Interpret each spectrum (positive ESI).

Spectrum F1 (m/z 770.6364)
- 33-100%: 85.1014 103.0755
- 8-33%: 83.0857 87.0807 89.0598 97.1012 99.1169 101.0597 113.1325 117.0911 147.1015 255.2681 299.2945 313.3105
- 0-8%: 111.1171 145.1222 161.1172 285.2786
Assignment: C41H88NO11+; most likely C41H84O11 as [M+NH4]+. No structure assigned. Likely class: Organooxygen compounds. Elutes at 6.5 min.
Assigned peaks: 83.0857 C6H11+ | 85.1014 C6H13+ | 87.0807 C5H11O+ | 97.1012 C7H13+ | 99.1169 C7H15+ | 101.0597 C5H9O2+ | 103.0755 C5H11O2+ | 111.1171 C8H15+ | 113.1325 C8H17+ | 117.0911 C6H13O2+ | 145.1222 C8H17O2+ | 147.1015 C7H15O3+ | 161.1172 C8H17O3+ | 255.2681 C17H35O+ | 285.2786 C18H37O2+ | 299.2945 C19H39O2+ | 313.3105 C20H41O2+

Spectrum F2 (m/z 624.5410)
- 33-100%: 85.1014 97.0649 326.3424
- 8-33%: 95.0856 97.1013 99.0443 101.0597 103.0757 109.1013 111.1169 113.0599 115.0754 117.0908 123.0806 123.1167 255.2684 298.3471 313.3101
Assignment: Composition C34H74NO8+; not identified further. Elutes at 6.5 min.
Assigned peaks: 85.1014 C6H13+ | 95.0856 C7H11+ | 97.0649 C6H9O+ | 97.1013 C7H13+ | 99.0443 C5H7O2+ | 101.0597 C5H9O2+ | 103.0757 C5H11O2+ | 109.1013 C8H13+ | 111.1169 C8H15+ | 113.0599 C6H9O2+ | 115.0754 C6H11O2+ | 117.0908 C6H13O2+ | 123.1167 C9H15+ | 255.2684 C17H35O+ | 298.3471 C20H44N+ | 313.3101 C20H41O2+ | 326.3424 C21H44NO+

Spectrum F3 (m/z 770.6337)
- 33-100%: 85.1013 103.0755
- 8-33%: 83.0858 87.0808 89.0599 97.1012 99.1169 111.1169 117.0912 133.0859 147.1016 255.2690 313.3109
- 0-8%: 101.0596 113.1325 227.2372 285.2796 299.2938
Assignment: C41H88NO11+; most likely C41H84O11 as [M+NH4]+. No structure assigned. Likely class: Organooxygen compounds. Elutes at 6.5 min.
Assigned peaks: 83.0858 C6H11+ | 85.1013 C6H13+ | 87.0808 C5H11O+ | 97.1012 C7H13+ | 99.1169 C7H15+ | 101.0596 C5H9O2+ | 103.0755 C5H11O2+ | 111.1169 C8H15+ | 113.1325 C8H17+ | 117.0912 C6H13O2+ | 147.1016 C7H15O3+ | 227.2372 C15H31O+ | 255.2690 C17H35O+ | 285.2796 C18H37O2+ | 299.2938 C19H39O2+ | 313.3109 C20H41O2+

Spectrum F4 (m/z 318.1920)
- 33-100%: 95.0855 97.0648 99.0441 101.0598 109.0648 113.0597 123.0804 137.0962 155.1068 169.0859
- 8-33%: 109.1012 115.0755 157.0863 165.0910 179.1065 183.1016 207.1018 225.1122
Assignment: C15H28NO6+; most likely C15H24O6 as [M+NH4]+. No structure assigned. Elutes at 6.6 min.
Assigned peaks: 95.0855 C7H11+ | 97.0648 C6H9O+ | 99.0441 C5H7O2+ | 101.0598 C5H9O2+ | 109.0648 C7H9O+ | 109.1012 C8H13+ | 113.0597 C6H9O2+ | 115.0755 C6H11O2+ | 137.0962 C9H13O+ (loss of C6H15NO5) | 155.1068 C9H15O2+ (loss of C6H13NO4) | 157.0863 C8H13O3+ (loss of C7H15NO3) | 165.0910 C10H13O2+ (loss of C5H15NO4) | 169.0859 C9H13O3+ (loss of C6H15NO3) | 183.1016 C10H15O3+ (loss of C5H13NO3) | 207.1018 C12H15O3+ (loss of C3H13NO3) | 225.1122 C12H17O4+ (loss of C3H11NO2)

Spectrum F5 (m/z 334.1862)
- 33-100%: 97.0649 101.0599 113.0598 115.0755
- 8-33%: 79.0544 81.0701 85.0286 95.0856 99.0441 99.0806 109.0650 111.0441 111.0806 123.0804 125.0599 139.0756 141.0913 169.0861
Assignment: C15H28NO7+; most likely C15H24O7 as [M+NH4]+. No structure assigned. Elutes at 6.6 min.
Assigned peaks: 79.0544 C6H7+ | 81.0701 C6H9+ | 85.0286 C4H5O2+ | 95.0856 C7H11+ | 97.0649 C6H9O+ | 99.0441 C5H7O2+ | 99.0806 C6H11O+ | 101.0599 C5H9O2+ | 109.0650 C7H9O+ | 111.0441 C6H7O2+ | 111.0806 C7H11O+ | 113.0598 C6H9O2+ | 115.0755 C6H11O2+ | 125.0599 C7H9O2+ | 139.0756 C8H11O2+ (loss of C7H17NO5) | 141.0913 C8H13O2+ (loss of C7H15NO5) | 169.0861 C9H13O3+ (loss of C6H15NO4)

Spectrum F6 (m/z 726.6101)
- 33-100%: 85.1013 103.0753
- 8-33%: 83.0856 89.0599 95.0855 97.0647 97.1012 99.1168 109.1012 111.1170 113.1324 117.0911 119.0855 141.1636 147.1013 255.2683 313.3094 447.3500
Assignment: C39H84NO10+; most likely C39H80O10 as [M+NH4]+. No structure assigned. Elutes at 6.6 min.
Assigned peaks: 83.0856 C6H11+ | 85.1013 C6H13+ | 95.0855 C7H11+ | 97.0647 C6H9O+ | 97.1012 C7H13+ | 99.1168 C7H15+ | 103.0753 C5H11O2+ | 109.1012 C8H13+ | 111.1170 C8H15+ | 113.1324 C8H17+ | 117.0911 C6H13O2+ | 119.0855 C9H11+ | 141.1636 C10H21+ | 147.1013 C7H15O3+ | 255.2683 C17H35O+ | 313.3094 C20H41O2+
Candidates for C39H80O10 [M+NH4]+, with the chance of each: CCCCCCCCCCCCCCOCC(C)OCC(C)OCC(C)OCC(C)OCC(C)OCC(C)OCC(C)OCCOCCO (in silico): 0.05 | CCCCCCCCCCCCCCCOCC(C)OCC(C)OCC(C)OCC(C)OCC(C)OCC(C)OCCOCCOCCO: 0.05 | other: 0.90

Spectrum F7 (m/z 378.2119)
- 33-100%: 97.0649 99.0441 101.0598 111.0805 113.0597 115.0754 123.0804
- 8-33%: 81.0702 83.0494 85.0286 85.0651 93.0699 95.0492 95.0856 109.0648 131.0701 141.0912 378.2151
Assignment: Composition C17H32NO8+; not identified further. Elutes at 6.6 min.
Assigned peaks: 81.0702 C6H9+ | 83.0494 C5H7O+ | 85.0286 C4H5O2+ | 85.0651 C5H9O+ | 93.0699 C7H9+ | 95.0492 C6H7O+ | 95.0856 C7H11+ | 97.0649 C6H9O+ | 99.0441 C5H7O2+ | 101.0598 C5H9O2+ | 109.0648 C7H9O+ | 111.0805 C7H11O+ | 113.0597 C6H9O2+ | 115.0754 C6H11O2+ | 131.0701 C6H11O3+ | 141.0912 C8H13O2+ | 378.2151 precursor
Candidates for C17H28O8 [M+NH4]+, with the chance of each: C(OCC(COCC1CO1)(COCC1CO1)COCC1CO1)C1CO1: 0.25 | other: 0.75

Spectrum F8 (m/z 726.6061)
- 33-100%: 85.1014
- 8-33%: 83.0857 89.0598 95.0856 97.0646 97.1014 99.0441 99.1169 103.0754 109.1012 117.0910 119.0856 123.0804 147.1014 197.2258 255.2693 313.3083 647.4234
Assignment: C39H84NO10+; most likely C39H80O10 as [M+NH4]+. No structure assigned. Likely class: Organooxygen compounds. Elutes at 6.6 min.
Assigned peaks: 83.0857 C6H11+ | 85.1014 C6H13+ | 95.0856 C7H11+ | 97.0646 C6H9O+ | 97.1014 C7H13+ | 99.0441 C5H7O2+ | 99.1169 C7H15+ | 103.0754 C5H11O2+ | 109.1012 C8H13+ | 117.0910 C6H13O2+ | 119.0856 C9H11+ | 147.1014 C7H15O3+ | 197.2258 C14H29+ | 255.2693 C17H35O+
Candidates for C39H80O10 [M+NH4]+, with the chance of each: CCCCCCCCCCCCCCOCC(C)OCC(C)OCC(C)OCC(C)OCC(C)OCC(C)OCC(C)OCCOCCO (in silico): 0.05 | CCCCCCCCCCCCCCCOCC(C)OCC(C)OCC(C)OCC(C)OCC(C)OCC(C)OCCOCCOCCO: 0.05 | other: 0.90

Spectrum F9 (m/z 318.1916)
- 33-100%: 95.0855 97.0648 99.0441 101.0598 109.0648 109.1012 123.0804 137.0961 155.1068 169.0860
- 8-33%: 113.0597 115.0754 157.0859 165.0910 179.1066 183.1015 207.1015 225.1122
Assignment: Composition C15H28NO6+; not identified further. Elutes at 6.6 min.
Assigned peaks: 95.0855 C7H11+ | 97.0648 C6H9O+ | 99.0441 C5H7O2+ | 101.0598 C5H9O2+ | 109.0648 C7H9O+ | 109.1012 C8H13+ | 113.0597 C6H9O2+ | 115.0754 C6H11O2+ | 137.0961 C9H13O+ (loss of C6H15NO5) | 155.1068 C9H15O2+ (loss of C6H13NO4) | 157.0859 C8H13O3+ (loss of C7H15NO3) | 165.0910 C10H13O2+ (loss of C5H15NO4) | 169.0860 C9H13O3+ (loss of C6H15NO3) | 183.1015 C10H15O3+ (loss of C5H13NO3) | 207.1015 C12H15O3+ (loss of C3H13NO3) | 225.1122 C12H17O4+ (loss of C3H11NO2)

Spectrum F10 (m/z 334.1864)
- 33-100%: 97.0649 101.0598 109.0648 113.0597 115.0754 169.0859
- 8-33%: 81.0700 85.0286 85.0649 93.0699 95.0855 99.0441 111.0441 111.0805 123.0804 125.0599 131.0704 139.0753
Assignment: C15H28NO7+; most likely C15H24O7 as [M+NH4]+. No structure assigned. Elutes at 6.7 min.
Assigned peaks: 81.0700 C6H9+ | 85.0286 C4H5O2+ | 85.0649 C5H9O+ | 93.0699 C7H9+ | 95.0855 C7H11+ | 97.0649 C6H9O+ | 99.0441 C5H7O2+ | 101.0598 C5H9O2+ | 109.0648 C7H9O+ | 111.0441 C6H7O2+ | 111.0805 C7H11O+ | 113.0597 C6H9O2+ | 115.0754 C6H11O2+ | 125.0599 C7H9O2+ | 131.0704 C6H11O3+ | 139.0753 C8H11O2+ (loss of C7H17NO5) | 169.0859 C9H13O3+ (loss of C6H15NO4)

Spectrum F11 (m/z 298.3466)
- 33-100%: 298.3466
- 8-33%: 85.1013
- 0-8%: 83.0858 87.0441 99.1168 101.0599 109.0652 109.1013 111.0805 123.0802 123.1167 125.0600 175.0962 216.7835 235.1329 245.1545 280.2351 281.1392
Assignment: Composition C20H44N+; not identified further. Elutes at 6.7 min.
Assigned peaks: 83.0858 C6H11+ | 85.1013 C6H13+ | 99.1168 C7H15+ (loss of C13H29N) | 298.3466 precursor

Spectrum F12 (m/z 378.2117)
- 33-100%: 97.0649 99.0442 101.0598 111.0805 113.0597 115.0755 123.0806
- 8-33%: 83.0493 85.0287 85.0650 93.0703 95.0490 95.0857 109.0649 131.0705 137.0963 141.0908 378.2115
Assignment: Composition C17H32NO8+; not identified further. Elutes at 6.7 min.
Assigned peaks: 83.0493 C5H7O+ | 85.0287 C4H5O2+ | 85.0650 C5H9O+ | 93.0703 C7H9+ | 95.0490 C6H7O+ | 95.0857 C7H11+ | 97.0649 C6H9O+ | 99.0442 C5H7O2+ | 101.0598 C5H9O2+ | 109.0649 C7H9O+ | 111.0805 C7H11O+ | 113.0597 C6H9O2+ | 115.0755 C6H11O2+ | 131.0705 C6H11O3+ | 137.0963 C9H13O+ | 141.0908 C8H13O2+ | 378.2115 precursor
Candidates for C17H28O8 [M+NH4]+, with the chance of each: C(OCC(COCC1CO1)(COCC1CO1)COCC1CO1)C1CO1: 0.25 | other: 0.75

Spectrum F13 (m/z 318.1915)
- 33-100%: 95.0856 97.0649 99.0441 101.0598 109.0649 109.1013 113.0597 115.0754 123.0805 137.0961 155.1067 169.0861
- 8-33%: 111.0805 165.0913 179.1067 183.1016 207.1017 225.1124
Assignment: Composition C15H28NO6+; not identified further. Elutes at 6.8 min.
Assigned peaks: 95.0856 C7H11+ | 97.0649 C6H9O+ | 99.0441 C5H7O2+ | 101.0598 C5H9O2+ | 109.0649 C7H9O+ | 109.1013 C8H13+ | 111.0805 C7H11O+ | 113.0597 C6H9O2+ | 115.0754 C6H11O2+ | 137.0961 C9H13O+ (loss of C6H15NO5) | 155.1067 C9H15O2+ (loss of C6H13NO4) | 165.0913 C10H13O2+ (loss of C5H15NO4) | 169.0861 C9H13O3+ (loss of C6H15NO3) | 183.1016 C10H15O3+ (loss of C5H13NO3) | 207.1017 C12H15O3+ (loss of C3H13NO3) | 225.1124 C12H17O4+ (loss of C3H11NO2)

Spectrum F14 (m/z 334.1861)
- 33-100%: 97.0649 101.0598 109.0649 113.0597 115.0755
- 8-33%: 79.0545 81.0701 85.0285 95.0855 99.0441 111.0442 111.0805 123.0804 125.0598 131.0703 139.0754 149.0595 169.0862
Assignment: C15H28NO7+; most likely C15H24O7 as [M+NH4]+. No structure assigned. Elutes at 6.8 min.
Assigned peaks: 79.0545 C6H7+ | 81.0701 C6H9+ | 85.0285 C4H5O2+ | 95.0855 C7H11+ | 97.0649 C6H9O+ | 99.0441 C5H7O2+ | 101.0598 C5H9O2+ | 109.0649 C7H9O+ | 111.0442 C6H7O2+ | 111.0805 C7H11O+ | 113.0597 C6H9O2+ | 115.0755 C6H11O2+ | 125.0598 C7H9O2+ | 131.0703 C6H11O3+ | 139.0754 C8H11O2+ (loss of C7H17NO5) | 149.0595 C9H9O2+ (loss of C6H19NO5) | 169.0862 C9H13O3+ (loss of C6H15NO4)

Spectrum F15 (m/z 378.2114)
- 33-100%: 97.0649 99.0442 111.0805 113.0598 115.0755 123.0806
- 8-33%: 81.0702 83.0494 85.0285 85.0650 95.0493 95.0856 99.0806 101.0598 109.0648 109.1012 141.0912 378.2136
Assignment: Composition C17H32NO8+; not identified further. Elutes at 6.8 min.
Assigned peaks: 81.0702 C6H9+ | 83.0494 C5H7O+ | 85.0285 C4H5O2+ | 85.0650 C5H9O+ | 95.0493 C6H7O+ | 95.0856 C7H11+ | 97.0649 C6H9O+ | 99.0442 C5H7O2+ | 99.0806 C6H11O+ | 101.0598 C5H9O2+ | 109.0648 C7H9O+ | 109.1012 C8H13+ | 111.0805 C7H11O+ | 113.0598 C6H9O2+ | 115.0755 C6H11O2+ | 141.0912 C8H13O2+ | 378.2136 precursor
Candidates for C17H28O8 [M+NH4]+, with the chance of each: C(OCC(COCC1CO1)(COCC1CO1)COCC1CO1)C1CO1: 0.25 | other: 0.75

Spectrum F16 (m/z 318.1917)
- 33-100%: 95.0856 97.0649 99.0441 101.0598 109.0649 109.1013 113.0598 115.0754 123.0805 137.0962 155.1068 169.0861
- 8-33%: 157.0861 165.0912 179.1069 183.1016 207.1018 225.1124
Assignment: Composition C15H28NO6+; not identified further. Elutes at 6.9 min.
Assigned peaks: 95.0856 C7H11+ | 97.0649 C6H9O+ | 99.0441 C5H7O2+ | 101.0598 C5H9O2+ | 109.0649 C7H9O+ | 109.1013 C8H13+ | 113.0598 C6H9O2+ | 115.0754 C6H11O2+ | 137.0962 C9H13O+ (loss of C6H15NO5) | 155.1068 C9H15O2+ (loss of C6H13NO4) | 157.0861 C8H13O3+ (loss of C7H15NO3) | 165.0912 C10H13O2+ (loss of C5H15NO4) | 169.0861 C9H13O3+ (loss of C6H15NO3) | 183.1016 C10H15O3+ (loss of C5H13NO3) | 207.1018 C12H15O3+ (loss of C3H13NO3) | 225.1124 C12H17O4+ (loss of C3H11NO2)

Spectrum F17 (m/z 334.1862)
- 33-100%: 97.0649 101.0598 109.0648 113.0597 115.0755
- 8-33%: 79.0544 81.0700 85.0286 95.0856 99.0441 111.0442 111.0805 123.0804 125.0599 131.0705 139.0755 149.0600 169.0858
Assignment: C15H28NO7+; most likely C15H24O7 as [M+NH4]+. No structure assigned. Elutes at 6.9 min.
Assigned peaks: 79.0544 C6H7+ | 81.0700 C6H9+ | 85.0286 C4H5O2+ | 95.0856 C7H11+ | 97.0649 C6H9O+ | 99.0441 C5H7O2+ | 101.0598 C5H9O2+ | 109.0648 C7H9O+ | 111.0442 C6H7O2+ | 111.0805 C7H11O+ | 113.0597 C6H9O2+ | 115.0755 C6H11O2+ | 125.0599 C7H9O2+ | 131.0705 C6H11O3+ | 139.0755 C8H11O2+ (loss of C7H17NO5) | 149.0600 C9H9O2+ (loss of C6H19NO5) | 169.0858 C9H13O3+ (loss of C6H15NO4)

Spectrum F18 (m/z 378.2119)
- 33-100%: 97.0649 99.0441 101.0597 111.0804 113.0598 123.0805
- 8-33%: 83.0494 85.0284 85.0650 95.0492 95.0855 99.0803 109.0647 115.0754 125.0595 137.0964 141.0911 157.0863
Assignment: Composition C17H32NO8+; not identified further. Elutes at 6.9 min.
Assigned peaks: 83.0494 C5H7O+ | 85.0284 C4H5O2+ | 85.0650 C5H9O+ | 95.0492 C6H7O+ | 95.0855 C7H11+ | 97.0649 C6H9O+ | 99.0441 C5H7O2+ | 99.0803 C6H11O+ | 101.0597 C5H9O2+ | 109.0647 C7H9O+ | 111.0804 C7H11O+ | 113.0598 C6H9O2+ | 115.0754 C6H11O2+ | 125.0595 C7H9O2+ | 137.0964 C9H13O+ | 141.0911 C8H13O2+ | 157.0863 C8H13O3+
Candidates for C17H28O8 [M+NH4]+, with the chance of each: C(OCC(COCC1CO1)(COCC1CO1)COCC1CO1)C1CO1: 0.25 | other: 0.75

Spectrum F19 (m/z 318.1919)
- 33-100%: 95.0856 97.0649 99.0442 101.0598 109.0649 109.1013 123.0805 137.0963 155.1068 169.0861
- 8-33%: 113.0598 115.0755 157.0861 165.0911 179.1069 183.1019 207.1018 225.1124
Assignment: C15H28NO6+; most likely C15H24O6 as [M+NH4]+. No structure assigned. Elutes at 7.0 min.
Assigned peaks: 95.0856 C7H11+ | 97.0649 C6H9O+ | 99.0442 C5H7O2+ | 101.0598 C5H9O2+ | 109.0649 C7H9O+ | 109.1013 C8H13+ | 113.0598 C6H9O2+ | 115.0755 C6H11O2+ | 137.0963 C9H13O+ (loss of C6H15NO5) | 155.1068 C9H15O2+ (loss of C6H13NO4) | 157.0861 C8H13O3+ (loss of C7H15NO3) | 165.0911 C10H13O2+ (loss of C5H15NO4) | 169.0861 C9H13O3+ (loss of C6H15NO3) | 183.1019 C10H15O3+ (loss of C5H13NO3) | 207.1018 C12H15O3+ (loss of C3H13NO3) | 225.1124 C12H17O4+ (loss of C3H11NO2)

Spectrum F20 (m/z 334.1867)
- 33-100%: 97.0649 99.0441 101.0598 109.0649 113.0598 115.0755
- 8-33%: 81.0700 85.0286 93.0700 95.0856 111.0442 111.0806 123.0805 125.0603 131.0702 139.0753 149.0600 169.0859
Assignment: C15H28NO7+; most likely C15H24O7 as [M+NH4]+. No structure assigned. Elutes at 7.0 min.
Assigned peaks: 81.0700 C6H9+ | 85.0286 C4H5O2+ | 93.0700 C7H9+ | 95.0856 C7H11+ | 97.0649 C6H9O+ | 99.0441 C5H7O2+ | 101.0598 C5H9O2+ | 109.0649 C7H9O+ | 111.0442 C6H7O2+ | 111.0806 C7H11O+ | 113.0598 C6H9O2+ | 115.0755 C6H11O2+ | 125.0603 C7H9O2+ | 131.0702 C6H11O3+ | 139.0753 C8H11O2+ (loss of C7H17NO5) | 149.0600 C9H9O2+ (loss of C6H19NO5) | 169.0859 C9H13O3+ (loss of C6H15NO4)

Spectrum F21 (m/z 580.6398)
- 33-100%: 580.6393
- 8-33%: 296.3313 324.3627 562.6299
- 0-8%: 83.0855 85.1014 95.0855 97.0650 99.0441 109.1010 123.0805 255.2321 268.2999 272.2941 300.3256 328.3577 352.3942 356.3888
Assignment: C39H82NO+; most likely C39H81NO as [M+H]+. No structure assigned. Elutes at 7.0 min.
Assigned peaks: 83.0855 C6H11+ | 85.1014 C6H13+ | 95.0855 C7H11+ | 109.1010 C8H13+ | 268.2999 C18H38N+ | 272.2941 C17H38NO+ | 296.3313 C20H42N+ | 300.3256 C19H42NO+ | 324.3627 C22H46N+ | 328.3577 C21H46NO+ | 352.3942 C24H50N+ | 356.3888 C23H50NO+ | 562.6299 C39H80N+ (loss of H2O) | 580.6393 precursor

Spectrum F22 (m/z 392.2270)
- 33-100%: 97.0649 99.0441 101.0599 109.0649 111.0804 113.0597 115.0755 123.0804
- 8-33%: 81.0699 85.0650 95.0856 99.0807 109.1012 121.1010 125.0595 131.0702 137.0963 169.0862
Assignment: C18H34NO8+; most likely C18H30O8 as [M+NH4]+. No structure assigned. Elutes at 7.0 min.
Assigned peaks: 81.0699 C6H9+ | 85.0650 C5H9O+ | 95.0856 C7H11+ | 97.0649 C6H9O+ | 99.0441 C5H7O2+ | 99.0807 C6H11O+ | 101.0599 C5H9O2+ | 109.0649 C7H9O+ | 109.1012 C8H13+ | 111.0804 C7H11O+ | 113.0597 C6H9O2+ | 115.0755 C6H11O2+ | 121.1010 C9H13+ | 125.0595 C7H9O2+ | 131.0702 C6H11O3+ | 137.0963 C9H13O+ | 169.0862 C9H13O3+
Candidates for C18H30O8 [M+NH4]+, with the chance of each: CC(OCC1CO1)C(OCC1CO1)C(OCC1CO1)C(C)OCC1CO1: 0.07 | C(OCC(COCC1CO1)C(COCC1CO1)COCC1CO1)C1CO1: 0.04 | other: 0.89

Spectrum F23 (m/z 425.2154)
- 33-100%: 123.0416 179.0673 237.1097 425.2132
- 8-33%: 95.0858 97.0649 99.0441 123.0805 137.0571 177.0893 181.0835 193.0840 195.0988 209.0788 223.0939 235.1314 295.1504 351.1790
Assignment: C20H34NaO8+; most likely C20H34O8 as [M+Na]+. No structure assigned. Elutes at 7.0 min.
Assigned peaks: 95.0858 C7H11+ | 97.0649 C6H9O+ | 99.0441 C5H7O2+ | 123.0416 C5H8NaO2+ | 137.0571 C6H10NaO2+ | 177.0893 C9H14NaO2+ | 179.0673 C8H12NaO3+ | 181.0835 C8H14NaO3+ | 193.0840 C9H14NaO3+ | 195.0988 C9H16NaO3+ | 209.0788 C9H14NaO4+ | 223.0939 C10H16NaO4+ | 235.1314 C12H20NaO3+ (loss of C8H14O5) | 237.1097 C11H18NaO4+ (loss of C9H16O4) | 425.2132 precursor

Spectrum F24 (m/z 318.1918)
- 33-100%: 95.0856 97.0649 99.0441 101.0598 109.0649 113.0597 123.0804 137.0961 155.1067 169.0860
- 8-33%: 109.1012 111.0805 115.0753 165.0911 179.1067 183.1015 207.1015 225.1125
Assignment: Composition C15H28NO6+; not identified further. Elutes at 7.1 min.
Assigned peaks: 95.0856 C7H11+ | 97.0649 C6H9O+ | 99.0441 C5H7O2+ | 101.0598 C5H9O2+ | 109.0649 C7H9O+ | 109.1012 C8H13+ | 111.0805 C7H11O+ | 113.0597 C6H9O2+ | 115.0753 C6H11O2+ | 137.0961 C9H13O+ (loss of C6H15NO5) | 155.1067 C9H15O2+ (loss of C6H13NO4) | 165.0911 C10H13O2+ (loss of C5H15NO4) | 169.0860 C9H13O3+ (loss of C6H15NO3) | 183.1015 C10H15O3+ (loss of C5H13NO3) | 207.1015 C12H15O3+ (loss of C3H13NO3) | 225.1125 C12H17O4+ (loss of C3H11NO2)

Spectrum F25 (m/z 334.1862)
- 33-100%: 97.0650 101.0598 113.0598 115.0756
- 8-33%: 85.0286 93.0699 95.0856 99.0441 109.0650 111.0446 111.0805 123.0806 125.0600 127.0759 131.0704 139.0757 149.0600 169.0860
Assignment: C15H28NO7+; most likely C15H24O7 as [M+NH4]+. No structure assigned. Elutes at 7.1 min.
Assigned peaks: 85.0286 C4H5O2+ | 93.0699 C7H9+ | 95.0856 C7H11+ | 97.0650 C6H9O+ | 99.0441 C5H7O2+ | 101.0598 C5H9O2+ | 109.0650 C7H9O+ | 111.0446 C6H7O2+ | 111.0805 C7H11O+ | 113.0598 C6H9O2+ | 115.0756 C6H11O2+ | 125.0600 C7H9O2+ | 127.0759 C7H11O2+ | 131.0704 C6H11O3+ | 139.0757 C8H11O2+ (loss of C7H17NO5) | 149.0600 C9H9O2+ (loss of C6H19NO5) | 169.0860 C9H13O3+ (loss of C6H15NO4)

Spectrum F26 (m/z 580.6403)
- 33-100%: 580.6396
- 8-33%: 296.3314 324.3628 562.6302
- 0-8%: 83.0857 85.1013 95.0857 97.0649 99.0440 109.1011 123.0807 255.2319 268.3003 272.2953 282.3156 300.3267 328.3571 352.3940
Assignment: C39H82NO+; most likely C39H81NO as [M+H]+. No structure assigned. Elutes at 7.1 min.
Assigned peaks: 83.0857 C6H11+ | 85.1013 C6H13+ | 95.0857 C7H11+ | 109.1011 C8H13+ | 268.3003 C18H38N+ | 272.2953 C17H38NO+ | 282.3156 C19H40N+ | 296.3314 C20H42N+ | 300.3267 C19H42NO+ | 324.3628 C22H46N+ | 328.3571 C21H46NO+ | 352.3940 C24H50N+ | 562.6302 C39H80N+ (loss of H2O) | 580.6396 precursor

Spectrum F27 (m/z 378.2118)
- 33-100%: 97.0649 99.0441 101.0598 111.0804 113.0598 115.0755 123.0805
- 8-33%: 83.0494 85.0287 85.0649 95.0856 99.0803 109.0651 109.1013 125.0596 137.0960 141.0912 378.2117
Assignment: Composition C17H32NO8+; not identified further. Elutes at 7.1 min.
Assigned peaks: 83.0494 C5H7O+ | 85.0287 C4H5O2+ | 85.0649 C5H9O+ | 95.0856 C7H11+ | 97.0649 C6H9O+ | 99.0441 C5H7O2+ | 99.0803 C6H11O+ | 101.0598 C5H9O2+ | 109.0651 C7H9O+ | 109.1013 C8H13+ | 111.0804 C7H11O+ | 113.0598 C6H9O2+ | 115.0755 C6H11O2+ | 125.0596 C7H9O2+ | 137.0960 C9H13O+ | 141.0912 C8H13O2+ | 378.2117 precursor
Candidates for C17H28O8 [M+NH4]+, with the chance of each: C(OCC(COCC1CO1)(COCC1CO1)COCC1CO1)C1CO1: 0.25 | other: 0.75

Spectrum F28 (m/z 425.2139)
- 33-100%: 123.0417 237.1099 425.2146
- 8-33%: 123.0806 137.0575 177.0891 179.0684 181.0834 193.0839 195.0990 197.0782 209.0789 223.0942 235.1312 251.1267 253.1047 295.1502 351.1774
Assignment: C20H34NaO8+; most likely C20H34O8 as [M+Na]+. No structure assigned. Elutes at 7.1 min.
Assigned peaks: 123.0417 C5H8NaO2+ | 137.0575 C6H10NaO2+ | 177.0891 C9H14NaO2+ | 179.0684 C8H12NaO3+ | 181.0834 C8H14NaO3+ | 193.0839 C9H14NaO3+ | 195.0990 C9H16NaO3+ | 197.0782 C8H14NaO4+ | 209.0789 C9H14NaO4+ | 223.0942 C10H16NaO4+ | 235.1312 C12H20NaO3+ (loss of C8H14O5) | 237.1099 C11H18NaO4+ (loss of C9H16O4) | 251.1267 C12H20NaO4+ (loss of C8H14O4) | 253.1047 C11H18NaO5+ (loss of C9H16O3) | 351.1774 C17H28NaO6+ (loss of C3H6O2) | 425.2146 precursor

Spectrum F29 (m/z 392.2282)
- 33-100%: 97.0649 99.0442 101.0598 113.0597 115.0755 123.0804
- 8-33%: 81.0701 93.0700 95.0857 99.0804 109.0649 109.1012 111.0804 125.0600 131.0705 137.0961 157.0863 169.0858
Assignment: C18H34NO8+; most likely C18H30O8 as [M+NH4]+. No structure assigned. Elutes at 7.1 min.
Assigned peaks: 81.0701 C6H9+ | 93.0700 C7H9+ | 95.0857 C7H11+ | 97.0649 C6H9O+ | 99.0442 C5H7O2+ | 99.0804 C6H11O+ | 101.0598 C5H9O2+ | 109.0649 C7H9O+ | 109.1012 C8H13+ | 111.0804 C7H11O+ | 113.0597 C6H9O2+ | 115.0755 C6H11O2+ | 125.0600 C7H9O2+ | 131.0705 C6H11O3+ | 137.0961 C9H13O+ | 157.0863 C8H13O3+ | 169.0858 C9H13O3+
Candidates for C18H30O8 [M+NH4]+, with the chance of each: CC(OCC1CO1)C(OCC1CO1)C(OCC1CO1)C(C)OCC1CO1: 0.07 | C(OCC(COCC1CO1)C(COCC1CO1)COCC1CO1)C1CO1: 0.04 | other: 0.89

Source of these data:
Organism: Marinobacter
Mass spectrometer: Q Exactive
Preparation in this study: C18 reversed-phase UHPLC on a Thermo Q Exactive, positive polarity data-dependent MS/MS.
Sample: treatment: iron 3 mM
Data set: Bacterial inhibitory zone exp 20190118
Keywords: bacteria
Accession: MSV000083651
